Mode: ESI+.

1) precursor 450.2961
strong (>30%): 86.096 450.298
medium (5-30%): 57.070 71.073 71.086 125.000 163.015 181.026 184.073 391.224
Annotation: Composition C22H45NO6P+; not identified further. Likely class: Glycerophospholipids. Observed at 5.7 min.
Peak formulas, by exact mass: 57.070 C4H9+; 71.086 C5H11+; 86.096 C5H12N+; 125.000 C2H6O4P+; 163.015 C5H8O4P+; 181.026 C5H10O5P+; 184.073 C5H15NO4P+; 391.224 C19H36O6P+ (C3H9N lost); 450.298 precursor

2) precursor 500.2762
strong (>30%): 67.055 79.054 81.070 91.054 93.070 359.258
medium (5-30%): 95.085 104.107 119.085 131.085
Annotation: [M+H]+ of LPE 20:5, C25H42NO7P (rule-based lipid annotation). Observed at 5.7 min.
Peak formulas, by exact mass: 67.055 C5H7+; 79.054 C6H7+; 81.070 C6H9+; 91.054 C7H7+; 93.070 C7H9+; 95.085 C7H11+; 119.085 C9H11+; 131.085 C10H11+; 359.258 C23H35O3+ (C2H8NO4P lost)

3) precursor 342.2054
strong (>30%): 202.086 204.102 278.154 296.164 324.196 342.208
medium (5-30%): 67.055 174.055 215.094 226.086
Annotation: Precursor ion composition C21H28NO3+; no structure assigned. Observed at 5.7 min.
Peak formulas, by exact mass: 67.055 C5H7+; 174.055 C10H8NO2+ (C11H20O lost); 202.086 C12H12NO2+ (C9H16O lost); 204.102 C12H14NO2+ (C9H14O lost); 215.094 C13H13NO2+•; 226.086 C14H12NO2+ (C7H16O lost); 278.154 C19H20NO+ (C2H8O2 lost); 296.164 C19H22NO2+ (C2H6O lost); 324.196 C21H26NO2+ (H2O lost); 342.208 precursor

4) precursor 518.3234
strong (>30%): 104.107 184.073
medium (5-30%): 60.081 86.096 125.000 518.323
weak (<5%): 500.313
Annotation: Fragments are those of a lysophosphatidylcholine. Mass fits LPC 18:3, C26H48NO7P, as [M+H]+. Observed at 5.7 min.
Peak formulas, by exact mass: 60.081 C3H10N+; 86.096 C5H12N+; 104.107 C5H14NO+; 125.000 C2H6O4P+; 184.073 C5H15NO4P+; 500.313 C26H47NO6P+ (H2O lost); 518.323 precursor

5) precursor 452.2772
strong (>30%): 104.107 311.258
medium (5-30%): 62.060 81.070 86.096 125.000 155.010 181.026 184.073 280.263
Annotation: Composition C21H43NO7P+; not identified further. Likely class: Glycerophospholipids. Observed at 5.8 min.
Peak formulas, by exact mass: 62.060 C2H8NO+; 81.070 C6H9+; 86.096 C5H12N+; 104.107 C5H14NO+; 125.000 C2H6O4P+; 155.010 C3H8O5P+; 181.026 C5H10O5P+; 184.073 C5H15NO4P+; 280.263 C18H34NO+ (C3H9O6P lost); 311.258 C19H35O3+ (C2H8NO4P lost)

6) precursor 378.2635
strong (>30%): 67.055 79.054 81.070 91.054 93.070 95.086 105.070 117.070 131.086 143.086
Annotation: Composition C22H36NO4+; not identified further. Observed at 5.9 min.
Peak formulas, by exact mass: 67.055 C5H7+; 79.054 C6H7+; 81.070 C6H9+; 91.054 C7H7+; 93.070 C7H9+; 95.086 C7H11+; 105.070 C8H9+; 117.070 C9H9+; 131.086 C10H11+; 143.086 C11H11+

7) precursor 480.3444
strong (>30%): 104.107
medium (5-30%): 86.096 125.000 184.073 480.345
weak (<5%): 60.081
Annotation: Composition C24H51NO6P+; not identified further. Observed at 5.9 min.
Peak formulas, by exact mass: 60.081 C3H10N+; 86.096 C5H12N+; 104.107 C5H14NO+; 125.000 C2H6O4P+; 184.073 C5H15NO4P+; 480.345 precursor

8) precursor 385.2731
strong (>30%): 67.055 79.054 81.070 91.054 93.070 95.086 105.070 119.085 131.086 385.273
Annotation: Composition C25H37O3+; not identified further. Observed at 6.0 min.
Peak formulas, by exact mass: 67.055 C5H7+; 79.054 C6H7+; 81.070 C6H9+; 91.054 C7H7+; 93.070 C7H9+; 95.086 C7H11+; 105.070 C8H9+; 119.085 C9H11+; 131.086 C10H11+; 385.273 precursor

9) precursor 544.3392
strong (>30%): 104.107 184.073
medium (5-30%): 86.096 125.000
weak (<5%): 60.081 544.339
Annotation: Fragments are those of a lysophosphatidylcholine. Mass fits LPC 20:4, C28H50NO7P, as [M+H]+. Observed at 6.0 min.
Peak formulas, by exact mass: 86.096 C5H12N+; 104.107 C5H14NO+; 125.000 C2H6O4P+; 184.073 C5H15NO4P+; 544.339 precursor

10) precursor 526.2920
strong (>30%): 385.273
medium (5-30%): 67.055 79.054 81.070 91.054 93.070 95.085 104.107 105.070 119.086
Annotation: [M+H]+ of LPE 22:6, C27H44NO7P (rule-based lipid annotation). Observed at 6.0 min.
Peak formulas, by exact mass: 67.055 C5H7+; 79.054 C6H7+; 81.070 C6H9+; 91.054 C7H7+; 93.070 C7H9+; 95.085 C7H11+; 105.070 C8H9+; 119.086 C9H11+; 385.273 C25H37O3+ (C2H8NO4P lost)

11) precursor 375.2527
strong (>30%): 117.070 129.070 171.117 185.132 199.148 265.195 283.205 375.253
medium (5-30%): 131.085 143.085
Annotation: Composition C23H35O4+; not identified further. Observed at 6.0 min.
Peak formulas, by exact mass: 117.070 C9H9+; 129.070 C10H9+; 131.085 C10H11+; 143.085 C11H11+; 171.117 C13H15+; 185.132 C14H17+ (C9H18O4 lost); 199.148 C15H19+ (C8H16O4 lost); 265.195 C20H25+ (C3H10O4 lost); 283.205 C20H27O+ (C3H8O3 lost); 375.253 precursor

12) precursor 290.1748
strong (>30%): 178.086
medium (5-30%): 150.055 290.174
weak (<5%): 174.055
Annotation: Composition C17H24NO3+; not identified further. Observed at 6.0 min.
Peak formulas, by exact mass: 150.055 C8H8NO2+ (C9H16O lost); 174.055 C10H8NO2+ (C7H16O lost); 178.086 C10H12NO2+ (C7H12O lost); 290.174 precursor

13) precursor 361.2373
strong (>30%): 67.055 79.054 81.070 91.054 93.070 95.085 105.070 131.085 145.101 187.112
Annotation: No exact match. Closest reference: 9-hydroxy-1,4a-dimethyl-7-propan-2-yl-2,3,4,9,10,10a-hexahydrophenanthrene-1-carboxylic acid, CC(C)c1ccc2c(c1)C(O)CC1C(C)(C(=O)O)CCCC21C ([M+H]+ 317.2111), shifted by +44.0262 (+C2H4O). Ion C22H33O4+, neutral C22H32O4. The scaffold is a hypothesis. Observed at 6.0 min.
Peak formulas, by exact mass: 67.055 C5H7+; 79.054 C6H7+; 81.070 C6H9+; 91.054 C7H7+; 93.070 C7H9+; 95.085 C7H11+; 105.070 C8H9+; 131.085 C10H11+; 145.101 C11H13+; 187.112 C13H15O+ (C9H18O3 lost)

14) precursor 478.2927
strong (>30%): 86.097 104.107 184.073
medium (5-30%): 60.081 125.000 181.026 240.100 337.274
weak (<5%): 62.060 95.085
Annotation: Composition C23H45NO7P+; not identified further. Likely class: Glycerophospholipids. Observed at 6.0 min.
Peak formulas, by exact mass: 60.081 C3H10N+; 62.060 C2H8NO+; 86.097 C5H12N+; 95.085 C7H11+; 104.107 C5H14NO+; 125.000 C2H6O4P+; 181.026 C5H10O5P+; 184.073 C5H15NO4P+; 240.100 C8H19NO5P+; 337.274 C21H37O3+ (C2H8NO4P lost)

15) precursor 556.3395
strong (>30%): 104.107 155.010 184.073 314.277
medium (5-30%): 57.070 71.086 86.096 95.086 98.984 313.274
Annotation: Level 3: LPC 21:5 | C29H50NO7P | [M+H]+. Observed at 6.0 min.
Peak formulas, by exact mass: 57.070 C4H9+; 71.086 C5H11+; 86.096 C5H12N+; 95.086 C7H11+; 98.984 H4O4P+; 104.107 C5H14NO+; 155.010 C3H8O5P+; 184.073 C5H15NO4P+; 313.274 C19H37O3+

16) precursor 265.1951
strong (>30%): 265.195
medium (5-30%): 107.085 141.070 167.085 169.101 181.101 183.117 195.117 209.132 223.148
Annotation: Composition C20H25+; not identified further. Observed at 6.1 min.
Peak formulas, by exact mass: 107.085 C8H11+ (C12H14 lost); 141.070 C11H9+ (C9H16 lost); 167.085 C13H11+ (C7H14 lost); 169.101 C13H13+ (C7H12 lost); 181.101 C14H13+ (C6H12 lost); 183.117 C14H15+ (C6H10 lost); 195.117 C15H15+ (C5H10 lost); 209.132 C16H17+ (C4H8 lost); 223.148 C17H19+ (C3H6 lost); 265.195 precursor

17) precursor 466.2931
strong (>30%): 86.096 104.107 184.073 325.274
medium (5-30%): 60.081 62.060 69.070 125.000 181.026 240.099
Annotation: Composition C22H45NO7P+; not identified further. Likely class: Glycerophospholipids. Observed at 6.1 min.
Peak formulas, by exact mass: 60.081 C3H10N+; 62.060 C2H8NO+; 69.070 C5H9+; 86.096 C5H12N+; 104.107 C5H14NO+; 125.000 C2H6O4P+; 181.026 C5H10O5P+; 184.073 C5H15NO4P+; 240.099 C8H19NO5P+; 325.274 C20H37O3+ (C2H8NO4P lost)

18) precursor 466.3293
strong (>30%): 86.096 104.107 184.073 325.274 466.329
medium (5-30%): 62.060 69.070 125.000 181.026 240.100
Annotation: Lipid LPC O-15:1 (C23H48NO6P, [M+H]+); chains and positions are not fixed. Observed at 6.1 min.
Peak formulas, by exact mass: 62.060 C2H8NO+; 69.070 C5H9+; 86.096 C5H12N+; 104.107 C5H14NO+; 125.000 C2H6O4P+; 181.026 C5H10O5P+; 184.073 C5H15NO4P+; 240.100 C8H19NO5P+; 325.274 C20H37O3+ (C3H12NO3P lost); 466.329 precursor

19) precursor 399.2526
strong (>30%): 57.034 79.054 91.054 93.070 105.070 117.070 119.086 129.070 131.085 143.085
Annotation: Composition C25H35O4+; not identified further. Observed at 6.1 min.
Peak formulas, by exact mass: 57.034 C3H5O+; 79.054 C6H7+; 91.054 C7H7+; 93.070 C7H9+; 105.070 C8H9+; 117.070 C9H9+; 119.086 C9H11+; 129.070 C10H9+; 131.085 C10H11+; 143.085 C11H11+

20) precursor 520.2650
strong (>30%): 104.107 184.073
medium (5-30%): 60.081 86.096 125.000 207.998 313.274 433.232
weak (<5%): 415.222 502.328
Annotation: Composition C22H44NNaO9P+; not identified further. Likely class: Glycerophospholipids. Observed at 6.1 min.
Peak formulas, by exact mass: 60.081 C3H10N+; 86.096 C5H12N+; 104.107 C5H14NO+; 207.998 C3H8NNaO6P+; 313.274 C19H37O3+; 433.232 C19H39NaO7P+ (C3H5NO2 lost)

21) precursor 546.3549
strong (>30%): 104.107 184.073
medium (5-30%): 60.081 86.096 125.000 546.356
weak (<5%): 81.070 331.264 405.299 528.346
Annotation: Fragments are those of a lysophosphatidylcholine. Mass fits LPC 20:3, C28H52NO7P, as [M+H]+. Double-bond position and branching are not determined. Observed at 6.1 min.
Peak formulas, by exact mass: 60.081 C3H10N+; 86.096 C5H12N+; 104.107 C5H14NO+; 125.000 C2H6O4P+; 184.073 C5H15NO4P+; 546.356 precursor

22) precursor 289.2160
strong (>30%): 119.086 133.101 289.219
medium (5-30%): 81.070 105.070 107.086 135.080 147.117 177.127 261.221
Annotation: [M+H]+ of C19H28O2. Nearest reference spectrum Trestolone, C1C2=CC(=O)CCC2C2CCC3(C)C(O)CCC3C2C1C; the fit is partial, so an isomer is as likely. Could also be CC1C=C2CC(=O)CCC2C2CCC3(C)C(O)CCC3C12. Observed at 6.1 min.
Peak formulas, by exact mass: 81.070 C6H9+; 105.070 C8H9+ (C11H20O2 lost); 107.086 C8H11+ (C11H18O2 lost); 119.086 C9H11+ (C10H18O2 lost); 133.101 C10H13+ (C9H16O2 lost); 135.080 C9H11O+ (C10H18O lost); 147.117 C11H15+ (C8H14O2 lost); 177.127 C12H17O+ (C7H12O lost); 289.219 precursor

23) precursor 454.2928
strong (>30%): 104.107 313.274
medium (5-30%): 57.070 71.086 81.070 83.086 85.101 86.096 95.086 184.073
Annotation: Composition C21H45NO7P+; not identified further. Likely class: Glycerophospholipids. Observed at 6.1 min.
Peak formulas, by exact mass: 57.070 C4H9+; 71.086 C5H11+; 81.070 C6H9+; 83.086 C6H11+; 85.101 C6H13+; 86.096 C5H12N+; 95.086 C7H11+; 104.107 C5H14NO+; 184.073 C5H15NO4P+; 313.274 C19H37O3+ (C2H8NO4P lost)

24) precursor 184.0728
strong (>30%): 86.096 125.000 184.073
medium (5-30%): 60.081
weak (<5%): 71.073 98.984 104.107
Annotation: Composition C5H15NO4P+; not identified further. Observed at 6.2 min.
Peak formulas, by exact mass: 60.081 C3H10N+ (C2H5O4P lost); 86.096 C5H12N+ (H3PO4 lost); 98.984 H4O4P+ (C5H11N lost); 125.000 C2H6O4P+ (C3H9N lost); 184.073 precursor

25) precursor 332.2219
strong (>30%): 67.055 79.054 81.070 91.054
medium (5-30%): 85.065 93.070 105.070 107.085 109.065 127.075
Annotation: Composition C20H30NO3+; not identified further. Observed at 6.2 min.
Peak formulas, by exact mass: 67.055 C5H7+; 79.054 C6H7+; 81.070 C6H9+; 85.065 C5H9O+; 91.054 C7H7+; 93.070 C7H9+; 105.070 C8H9+; 107.085 C8H11+; 109.065 C7H9O+; 127.075 C7H11O2+

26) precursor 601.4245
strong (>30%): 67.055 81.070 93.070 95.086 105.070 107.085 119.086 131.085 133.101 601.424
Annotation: Composition C40H57O4+; not identified further. Likely class: Prenol lipids. Observed at 6.2 min.
Peak formulas, by exact mass: 67.055 C5H7+; 81.070 C6H9+; 93.070 C7H9+; 95.086 C7H11+; 105.070 C8H9+; 107.085 C8H11+; 119.086 C9H11+; 131.085 C10H11+; 133.101 C10H13+; 601.424 precursor

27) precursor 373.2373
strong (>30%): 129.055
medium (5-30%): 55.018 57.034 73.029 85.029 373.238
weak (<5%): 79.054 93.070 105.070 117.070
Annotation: Ion formula probably C23H33O4+. Observed at 6.2 min.
Peak formulas, by exact mass: 55.018 C3H3O+; 57.034 C3H5O+; 73.029 C3H5O2+; 85.029 C4H5O2+; 93.070 C7H9+; 117.070 C9H9+; 129.055 C6H9O3+; 373.238 precursor

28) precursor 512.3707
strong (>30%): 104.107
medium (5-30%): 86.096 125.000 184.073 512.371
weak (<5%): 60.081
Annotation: Composition C25H55NO7P+; not identified further. Likely class: Glycerophospholipids. Observed at 6.2 min.
Peak formulas, by exact mass: 60.081 C3H10N+; 86.096 C5H12N+; 104.107 C5H14NO+; 125.000 C2H6O4P+; 184.073 C5H15NO4P+; 512.371 precursor

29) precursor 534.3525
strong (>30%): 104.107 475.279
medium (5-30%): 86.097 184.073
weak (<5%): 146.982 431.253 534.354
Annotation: Likely formula C25H54NO7P ([M+Na]+, ion C25H54NNaO7P+). Observed at 6.2 min.
Structure candidates for C25H54NO7P [M+Na]+, most likely first: 0.30 1-O-(2-methoxyhexadecyl)-glycerol-3-phosphocholine, CCCCCCCCCCCCCCC(COCC(O)COP(=O)([O-])OCC[N+](C)(C)C)OC; 0.06 CCCCCCCCCCCCCCCC(C)(O)OCC(O)COP(=O)([O-])OCC[N+](C)(C)C; 0.06 CCCCCCCCCCCCCCC(O)COCC(COP(=O)([O-])OCC[N+](C)(C)C)OC; 0.58 not listed
Peak formulas, by exact mass: 86.097 C5H12N+; 104.107 C5H14NO+; 431.253 C20H41NaO6P+ (C5H13NO lost); 475.279 C22H45NaO7P+ (C3H9N lost); 534.354 precursor

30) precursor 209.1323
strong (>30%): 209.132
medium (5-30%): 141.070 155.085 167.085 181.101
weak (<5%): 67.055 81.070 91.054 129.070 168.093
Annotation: Composition C16H17+; not identified further. Observed at 6.2 min.
Peak formulas, by exact mass: 67.055 C5H7+ (C11H10 lost); 81.070 C6H9+ (C10H8 lost); 91.054 C7H7+ (C9H10 lost); 129.070 C10H9+ (C6H8 lost); 141.070 C11H9+ (C5H8 lost); 155.085 C12H11+ (C4H6 lost); 167.085 C13H11+ (C3H6 lost); 181.101 C14H13+ (C2H4 lost); 209.132 precursor

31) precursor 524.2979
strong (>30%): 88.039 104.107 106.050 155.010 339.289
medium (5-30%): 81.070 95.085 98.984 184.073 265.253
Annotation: Lipid LPS 18:1 (C24H46NO9P, [M+H]+); chains and positions are not fixed. Observed at 6.3 min.
Peak formulas, by exact mass: 81.070 C6H9+; 88.039 C3H6NO2+; 95.085 C7H11+; 98.984 H4O4P+; 104.107 C5H14NO+; 106.050 C3H8NO3+; 155.010 C3H8O5P+; 184.073 C5H15NO4P+; 265.253 C18H33O+; 339.289 C21H39O3+ (C3H8NO6P lost)

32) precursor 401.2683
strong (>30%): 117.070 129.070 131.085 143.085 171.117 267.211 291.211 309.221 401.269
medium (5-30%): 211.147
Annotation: Composition C25H37O4+; not identified further. Observed at 6.3 min.
Peak formulas, by exact mass: 117.070 C9H9+; 129.070 C10H9+; 131.085 C10H11+; 143.085 C11H11+; 171.117 C13H15+; 211.147 C16H19+ (C9H18O4 lost); 267.211 C20H27+ (C5H10O4 lost); 291.211 C22H27+ (C3H10O4 lost); 309.221 C22H29O+ (C3H8O3 lost); 401.269 precursor

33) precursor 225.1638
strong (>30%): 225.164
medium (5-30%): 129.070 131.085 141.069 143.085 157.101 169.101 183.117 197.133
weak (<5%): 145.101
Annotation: Composition C17H21+; not identified further. Observed at 6.3 min.
Peak formulas, by exact mass: 129.070 C10H9+ (C7H12 lost); 131.085 C10H11+ (C7H10 lost); 141.069 C11H9+ (C6H12 lost); 143.085 C11H11+ (C6H10 lost); 145.101 C11H13+ (C6H8 lost); 157.101 C12H13+ (C5H8 lost); 169.101 C13H13+ (C4H8 lost); 183.117 C14H15+ (C3H6 lost); 197.133 C15H17+ (C2H4 lost); 225.164 precursor

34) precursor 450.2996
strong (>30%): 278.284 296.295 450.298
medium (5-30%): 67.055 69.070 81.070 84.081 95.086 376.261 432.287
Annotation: Level 3: related to LPE O-16:1, with +C (+12.0000 Da). Formula C22H44NO6P, [M+H]+. Treat the relationship as a lead only. Observed at 6.3 min.
Peak formulas, by exact mass: 81.070 C6H9+; 84.081 C5H10N+; 95.086 C7H11+; 278.284 C19H36N+ (C3H9O6P lost); 296.295 C19H38NO+ (C3H7O5P lost); 376.261 C19H39NO4P+ (C3H6O2 lost); 432.287 C22H43NO5P+ (H2O lost); 450.298 precursor

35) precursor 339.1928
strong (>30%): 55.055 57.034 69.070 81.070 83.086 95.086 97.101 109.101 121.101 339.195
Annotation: Likely formula C20H28O3 ([M+Na]+, ion C20H28NaO3+). Observed at 6.3 min.
Peak formulas, by exact mass: 55.055 C4H7+; 57.034 C3H5O+; 69.070 C5H9+; 81.070 C6H9+; 83.086 C6H11+; 95.086 C7H11+; 97.101 C7H13+; 109.101 C8H13+; 121.101 C9H13+; 339.195 precursor

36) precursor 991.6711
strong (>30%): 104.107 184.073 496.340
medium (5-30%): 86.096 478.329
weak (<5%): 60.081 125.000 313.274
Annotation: Composition C48H101N2O14P2+; not identified further. Likely class: Glycerophospholipids. Observed at 6.3 min.
Peak formulas, by exact mass: 86.096 C5H12N+; 104.107 C5H14NO+; 125.000 C2H6O4P+; 184.073 C5H15NO4P+; 478.329 C24H49NO6P+; 496.340 C24H51NO7P+

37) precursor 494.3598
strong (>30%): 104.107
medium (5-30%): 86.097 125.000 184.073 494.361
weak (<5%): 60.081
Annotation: Lipid LPC O-17:1 (C25H52NO6P, [M+H]+); chains and positions are not fixed. Observed at 6.3 min.
Peak formulas, by exact mass: 60.081 C3H10N+; 86.097 C5H12N+; 104.107 C5H14NO+; 125.000 C2H6O4P+; 184.073 C5H15NO4P+; 494.361 precursor

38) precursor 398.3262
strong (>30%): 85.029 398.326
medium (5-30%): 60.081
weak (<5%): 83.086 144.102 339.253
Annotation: Composition C23H44NO4+; not identified further. Likely class: Fatty Acyls. Observed at 6.3 min.
Peak formulas, by exact mass: 60.081 C3H10N+; 85.029 C4H5O2+; 398.326 precursor

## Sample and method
Source given for the study: environmental samples
MS platform: Q Exactive
Method: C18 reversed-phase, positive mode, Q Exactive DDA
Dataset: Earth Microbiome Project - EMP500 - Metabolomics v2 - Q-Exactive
